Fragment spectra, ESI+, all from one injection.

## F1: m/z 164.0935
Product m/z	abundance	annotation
81.047	18
82.039	24
84.959	36
94.041	31	C4H4N3+ (C3H6N2 lost)
96.056	70	C4H6N3+ (C3H4N2 lost)
106.041	29	C5H4N3+ (C2H6N2 lost)
107.046	33
108.044	376	C4H4N4+•
109.048	17
120.042	19
121.051	46	C5H5N4+ (C2H5N lost)
122.056	23
123.066	295	C5H7N4+ (C2H3N lost)
124.072	22
132.043	83
133.050	38
134.051	13
135.068	24
137.081	20
147.067	17	C7H7N4+ (NH3 lost)
148.063	23
149.070	160	C6H7N5+•
152.034	29
162.078	76
164.093	1000	precursor
-> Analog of Adenine, N6-methyl (CNc1ncnc2[nH]cnc12); mass difference +14.0157, +CH2. Ion C7H10N5+, neutral C7H9N5. The formula is firmer than the structure. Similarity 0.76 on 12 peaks. Elutes at 0.9 min.

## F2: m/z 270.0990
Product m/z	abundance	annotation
84.046	35
110.070	38
129.104	40
132.072	29
172.088	46	C10H10N3+ (C3H2N2O2 lost)
184.071	42
199.098	343	C11H11N4+ (C2HNO2 lost)
200.109	29
210.081	30
227.093	279	C12H11N4O+ (HNCO lost)
270.100	1000	precursor
-> C13H12N5O2+; most likely C13H11N5O2 as [M+H]+. No structure assigned. Elutes at 1.4 min.
Chance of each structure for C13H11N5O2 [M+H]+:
- Cn1c(=O)[nH]c(=O)c2c1nc1n2Cc2ccccc2N1 (in silico), p=6%
- Cn1c(=O)[nH]c(=O)c2c1nc1n(C)c3ccccc3n21 (in silico), p=6%
- O=c1[nH]cc(-c2cc(C3CC3)c3nccn3n2)c(=O)[nH]1, p=4%
- not listed, p=84%

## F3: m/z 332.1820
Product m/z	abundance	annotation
84.045	298	C4H6NO+
84.081	79	C5H10N+
85.049	52
86.097	391	C5H12N+
102.056	483	C4H8NO2+
110.060	187	C6H8NO+
120.079	71
127.087	66	C6H11N2O+
129.102	196	C6H13N2O+
132.102	529	C6H14NO2+
155.082	1000	C7H11N2O2+
157.135	131
173.093	657	C7H13N2O3+
183.079	127	C11H9N3+•
203.139	158	C9H19N2O3+
204.146	43
226.900	44
240.130	58
-> C14H26N3O6+; most likely C14H25N3O6 as [M+H]+. No structure assigned. Elutes at 2.8 min.
Chance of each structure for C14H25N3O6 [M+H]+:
- Glu-Ala-Leu, CC(C)CC(NC(=O)C(C)NC(=O)C(N)CCC(=O)O)C(=O)O, p=8%
- Glu-Ala-Ile, CCC(C)C(NC(=O)C(C)NC(=O)C(N)CCC(=O)O)C(=O)O, p=4%
- not listed, p=88%

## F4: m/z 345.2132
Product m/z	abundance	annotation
84.081	82	C5H10N+
86.097	265	C5H12N+
87.055	72	C3H7N2O+
88.040	50	C3H6NO2+
98.024	147	C4H4NO2+
99.095	65
102.054	44	C4H8NO2+
110.026	86
110.069	159
112.089	47
120.081	123	C8H10N+
124.075	93	C7H10NO+
127.087	487	C6H11N2O+
129.104	319	C6H13N2O+
130.064	59
130.090	44
132.102	271	C6H14NO2+
136.075	81	C8H10NO+
141.102	535	C7H13N2O+
142.104	82
152.071	299	C8H10NO2+
153.074	100
159.092	115	C10H11N2+
166.087	82	C9H12NO2+
168.139	48	C10H18NO+
169.098	452	C8H13N2O2+
183.113	87	C9H15N2O2+
186.125	1000	C8H16N3O2+
187.127	52
198.073	74
200.143	54
211.154	58
214.126	55
227.114	51	C9H15N4O3+
237.134	52
311.160	81
-> C15H29N4O5+; most likely C15H28N4O5 as [M+H]+. No structure assigned. Elutes at 3.5 min.
Chance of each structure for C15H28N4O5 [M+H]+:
- Asn-Val-Leu, CC(C)CC(NC(=O)C(NC(=O)C(N)CC(N)=O)C(C)C)C(=O)O, p=19%
- Asn-Val-Ile, CCC(C)C(NC(=O)C(NC(=O)C(N)CC(N)=O)C(C)C)C(=O)O, p=5%
- not listed, p=76%

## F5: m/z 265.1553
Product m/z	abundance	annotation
84.081	92	C5H10N+
103.055	90	C8H7+
110.073	60
120.081	1000	C8H10N+
121.084	66
129.103	121	C6H13N2O+
130.066	57	C9H8N+
141.108	55
166.084	135
-> C14H21N2O3+; most likely C14H20N2O3 as [M+H]+. No structure assigned. Likely class: Carboxylic acids and derivatives. Elutes at 3.5 min.

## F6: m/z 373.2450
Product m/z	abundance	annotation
84.044	41	C4H6NO+
84.081	108	C5H10N+
86.097	312	C5H12N+
88.040	71	C3H6NO2+
112.086	58	C5H10N3+
115.087	424	C5H11N2O+
120.081	56	C8H10N+
129.065	32
129.102	340	C6H13N2O+
130.067	34
130.106	31
132.081	71	C9H10N+
132.102	805	C6H14NO2+
133.062	45	C4H9N2O3+
133.106	90
136.075	62	C8H10NO+
143.082	315	C6H11N2O2+
143.118	909	C7H15N2O+
144.084	31
144.120	87
147.115	36
155.118	25
157.134	136	C8H17N2O+
159.092	72	C10H11N2+
169.134	29
170.061	120	C11H8NO+
171.113	1000	C8H15N2O2+
172.117	78
185.105	34
197.129	66	C10H17N2O2+
203.140	512	C9H19N2O3+
204.143	60
242.151	61	C11H20N3O3+
253.167	54
260.199	35
274.179	59
-> C17H33N4O5+; most likely C17H32N4O5 as [M+H]+. No structure assigned. Likely class: Polypeptides. Elutes at 3.6 min.

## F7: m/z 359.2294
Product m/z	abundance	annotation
84.045	195	C4H6NO+
84.081	159	C5H10N+
86.097	512	C5H12N+
101.071	163	C4H9N2O+
102.055	60	C4H8NO2+
110.071	56	C5H8N3+
117.103	412	C5H13N2O+
120.080	104	C8H10N+
129.068	90
129.103	454	C6H13N2O+
132.102	376	C6H14NO2+
136.076	96	C8H10NO+
138.091	178	C8H12NO+
143.118	73	C7H15N2O+
152.071	159	C8H10NO2+
155.119	81	C8H15N2O+
156.103	59	C8H14NO2+
183.114	389	C9H15N2O2+
183.150	78	C10H19N2O+
189.122	87
194.082	257	C10H12NO3+
196.144	121	C10H18N3O+
197.128	397	C10H17N2O2+
198.125	75	C9H16N3O2+
200.139	79	C9H18N3O2+
201.124	116	C9H17N2O3+
209.093	140
211.109	173	C10H15N2O3+
215.138	74
226.117	86
228.134	203	C10H18N3O3+
229.119	178	C10H17N2O4+
242.150	1000	C11H20N3O3+
243.136	492
244.137	108
260.161	87	C11H22N3O4+ (C5H9NO lost)
-> C16H31N4O5+; most likely C16H30N4O5 as [M+H]+. No structure assigned. Elutes at 3.6 min.
Chance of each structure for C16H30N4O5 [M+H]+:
- Val-Gln-Leu, CC(C)CC(NC(=O)C(CCC(N)=O)NC(=O)C(N)C(C)C)C(=O)O, p=13%
- Val-Gln-Ile, CCC(C)C(NC(=O)C(CCC(N)=O)NC(=O)C(N)C(C)C)C(=O)O, p=6%
- not listed, p=81%

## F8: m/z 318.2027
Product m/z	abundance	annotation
84.045	51	C4H6NO+
84.081	121	C5H10N+
86.097	523	C5H12N+
91.056	66
110.074	81
115.088	61	C5H11N2O+
120.082	273	C8H10N+
124.074	58
128.107	83	C7H14NO+
129.103	144	C6H13N2O+
132.102	1000	C6H14NO2+
133.104	93
136.077	125
141.101	52
155.119	52	C8H15N2O+
157.106	53
159.113	488	C7H15N2O2+
160.116	99
169.097	66	C8H13N2O2+
171.101	61
173.129	984	C8H17N2O2+
174.130	106
183.117	68
187.108	111	C8H15N2O3+
201.125	213	C9H17N2O3+
205.120	56
219.134	997	C9H19N2O4+ (C5H9NO lost)
220.137	76
-> C14H28N3O5+; most likely C14H27N3O5 as [M+H]+. No structure assigned. Likely class: Polypeptides. Elutes at 3.6 min.

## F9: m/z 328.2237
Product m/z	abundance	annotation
84.043	24
84.080	30
85.029	17
86.097	99	C5H12N+
91.055	67	C7H7+
100.076	37
110.071	32
112.086	19
113.070	27
119.049	48	C8H7O+
120.081	130	C8H10N+
129.102	67	C6H13N2O+
132.102	42	C6H14NO2+
136.076	212	C8H10NO+
146.057	18
169.099	21
169.134	1000	C9H17N2O+
170.059	27
170.137	74
185.165	74	C10H21N2O+
197.129	115	C10H17N2O2+
198.131	24
211.122	22
215.137	25
231.171	77	C11H23N2O3+ (C5H7NO lost)
-> C16H30N3O4+; most likely C16H29N3O4 as [M+H]+. No structure assigned. Elutes at 3.7 min.

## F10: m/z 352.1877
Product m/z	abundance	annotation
84.081	50	C5H10N+
86.097	121	C5H12N+
87.056	75	C3H7N2O+
87.098	38
91.054	95	C7H7+
103.055	49	C8H7+
104.053	67
110.073	105
114.092	207	C6H12NO+
119.049	67	C8H7O+
120.081	458	C8H10N+
121.084	43
129.102	94	C6H13N2O+
132.102	128	C6H14NO2+
136.076	655	C8H10NO+
137.077	43
141.100	46
143.119	55	C7H15N2O+
146.062	98
147.048	37
152.060	33
159.113	1000	C7H15N2O2+
160.116	106
166.060	31
166.088	327	C9H12NO2+
170.062	35
181.092	33
187.107	87	C8H15N2O3+
193.099	34
207.114	48	C11H15N2O2+
211.156	31
219.133	45	C9H19N2O4+
221.087	30
227.112	38
229.117	31
253.115	34
-> C17H26N3O5+; most likely C17H25N3O5 as [M+H]+. No structure assigned. Elutes at 3.7 min.

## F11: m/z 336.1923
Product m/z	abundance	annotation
84.080	91	C5H10N+
86.097	104	C5H12N+
103.054	44	C8H7+
104.053	160
110.073	52
115.086	56	C5H11N2O+
120.081	1000	C8H10N+
121.084	73
122.069	30
127.088	36
129.102	150	C6H13N2O+
130.067	196
131.049	41	C9H7O+
132.103	125	C6H14NO2+
136.076	68	C8H10NO+
143.118	812	C7H15N2O+
144.120	50
149.061	30
155.081	32
157.134	36
166.087	827	C9H12NO2+
167.090	145
169.134	32
170.060	39
171.112	98	C8H15N2O2+
175.090	166
191.116	38
197.100	30
203.140	130	C9H19N2O3+
237.124	140	C12H17N2O3+ (C5H9NO lost)
265.154	33
271.177	30
-> C17H26N3O4+; most likely C17H25N3O4 as [M+H]+. No structure assigned. Elutes at 3.7 min.
Chance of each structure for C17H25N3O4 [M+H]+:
- Gly-Leu-Phe, CC(C)CC(NC(=O)CN)C(=O)NC(Cc1ccccc1)C(=O)O, p=19%
- Leu-Gly-Phe, CC(C)CC(N)C(=O)NCC(=O)NC(Cc1ccccc1)C(=O)O, p=5%
- Val-Ala-Phe, CC(NC(=O)C(N)C(C)C)C(=O)NC(Cc1ccccc1)C(=O)O, p=4%
- not listed, p=72%

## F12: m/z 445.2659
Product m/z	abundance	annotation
86.097	681	C5H12N+
110.074	174
120.081	355	C8H10N+
127.086	80	C6H11N2O+
129.102	193	C6H13N2O+
132.103	196
136.076	210	C8H10NO+
141.104	120
142.087	62	C7H12NO2+
155.082	210	C7H11N2O2+
157.134	136	C8H17N2O+
159.092	146	C10H11N2+
166.054	75
166.088	60
169.098	260	C8H13N2O2+
173.093	349	C7H13N2O3+
173.128	249	C8H17N2O2+
174.097	59
182.094	75
183.077	181	C8H11N2O3+
187.109	1000	C8H15N2O3+
188.110	114
197.130	125
199.181	90	C11H23N2O+
200.104	96	C8H14N3O3+
201.085	237
201.126	126	C12H15N3+•
211.146	62
215.103	836	C9H15N2O4+
216.104	95
231.169	247
242.149	162
243.139	66	C16H19O2+
245.184	115
251.103	136
314.178	75
-> C20H37N4O7+; most likely C20H36N4O7 as [M+H]+. No structure assigned. Elutes at 3.9 min.

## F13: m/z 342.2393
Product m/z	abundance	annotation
86.097	1000	C5H12N+
87.102	49
110.070	71
120.081	97	C8H10N+
129.101	47
132.102	86	C6H14NO2+
136.077	72	C8H10NO+
166.085	49
183.150	399	C10H19N2O+
184.152	45
185.165	573	C10H21N2O+
199.178	46
211.148	41	C16H19+
213.158	51
229.155	43	C11H21N2O3+
245.184	107
-> C17H32N3O4+; most likely C17H31N3O4 as [M+H]+. No structure assigned. Likely class: Carboxylic acids and derivatives. Elutes at 3.9 min.

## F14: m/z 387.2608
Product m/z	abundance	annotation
84.080	21
86.097	354	C5H12N+
87.101	33
110.071	17
120.080	29
129.103	36
132.103	247	C6H14NO2+
133.106	13
144.101	16
157.134	1000	C8H17N2O+
158.139	67
171.116	13
183.150	16
185.128	455	C9H17N2O2+
186.135	42
203.139	176	C9H19N2O3+
204.142	28
226.120	13
256.169	37
326.208	21
-> C18H35N4O5+; most likely C18H34N4O5 as [M+H]+. No structure assigned. Likely class: Polypeptides. Elutes at 4.0 min.
Chance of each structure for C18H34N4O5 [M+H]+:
- CCC(C)C(N)C(=O)NC(C)C(=O)NC(C)C(=O)NC(C(=O)O)C(C)CC, p=5%
- CC(C)CC(N)C(=O)NC(C)C(=O)NC(C)C(=O)NC(CC(C)C)C(=O)O (in silico), p=4%
- CC(C)CC(NC(=O)C(C)NC(=O)C(CC(C)C)NC(=O)C(C)N)C(=O)O, p=4%
- not listed, p=87%

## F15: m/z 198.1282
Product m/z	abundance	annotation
91.054	1000	C7H7+
92.058	123
176.982	36
182.083	181
-> The ion is C14H16N+. Elutes at 4.0 min.

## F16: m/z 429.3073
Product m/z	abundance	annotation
86.096	1000	C5H12N+
87.100	67
107.051	96
120.081	175	C8H10N+
129.103	80	C6H13N2O+
132.102	74	C6H14NO2+
136.076	121	C8H10NO+
157.134	848	C8H17N2O+
158.133	55
159.094	58
184.069	74
185.130	487	C9H17N2O2+
186.134	97
199.181	205	C11H23N2O+
211.143	75
227.103	59	C10H15N2O4+
245.188	166
-> C21H41N4O5+; most likely C21H40N4O5 as [M+H]+. No structure assigned. Likely class: Polypeptides. Elutes at 4.2 min.

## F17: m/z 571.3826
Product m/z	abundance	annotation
86.097	443	C5H12N+
120.081	158	C8H10N+
136.076	234	C8H10NO+
143.117	97
157.134	63	C8H17N2O+
166.086	115	C9H12NO2+
169.094	68
169.132	86
173.129	76	C8H17N2O2+
182.086	73
183.113	184	C9H15N2O2+
183.148	133
185.165	1000	C10H21N2O+
186.170	130
187.110	84
197.129	80	C10H17N2O2+
200.141	195	C9H18N3O2+
201.124	192	C9H17N2O3+
211.110	66
211.147	72
212.092	107	C10H14NO4+
213.160	892	C11H21N2O2+
215.137	150
228.134	354	C10H18N3O3+
229.119	263	C10H17N2O4+
242.147	71	C6H20N5O5+
243.131	112	C6H19N4O6+
246.147	244
261.125	65
296.198	97	C15H26N3O3+
328.191	131
342.203	125	C16H28N3O5+
359.231	173
360.230	67
440.284	99
441.266	145
-> C27H51N6O7+; most likely C27H50N6O7 as [M+H]+. No structure assigned. Likely class: Carboxylic acids and derivatives. Elutes at 4.3 min.

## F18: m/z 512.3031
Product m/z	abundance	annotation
121.100	77
133.102	72	C10H13+
135.116	93
138.023	251	C3H8NO3S+
140.038	373	C3H10NO3S+
142.036	51	C2H8NO6+
147.118	74	C11H15+
149.133	103	C11H17+
156.033	1000	C3H10NO4S+
157.039	55
158.030	83
161.134	99
175.147	62
177.125	68
184.071	85
189.126	80
189.166	69
201.164	298	C15H21+
205.160	54	C14H21O+
213.162	82
215.180	161	C16H23+
220.066	53
227.181	93	C17H23+
229.159	65	C16H21O+
238.080	165
243.205	60
321.256	134
322.259	53
339.271	164
340.269	54	C20H38NOS+
379.306	60
397.310	83
494.293	485	C27H44NO5S+ (H2O lost)
495.294	136
496.294	56
510.261	72
-> The ion is C27H46NO6S+. Likely class: Steroids and steroid derivatives. Elutes at 5.2 min.

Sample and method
Species: Kyphosus
MS platform: maXis
Material: gut digesta
Method: polar C18, ESI positive, DDA, maXis HD
Gut section: stomach
Extract: 50% MeOH/H2O
Data set: Fishgut Samples from Kona June 2019
Accession: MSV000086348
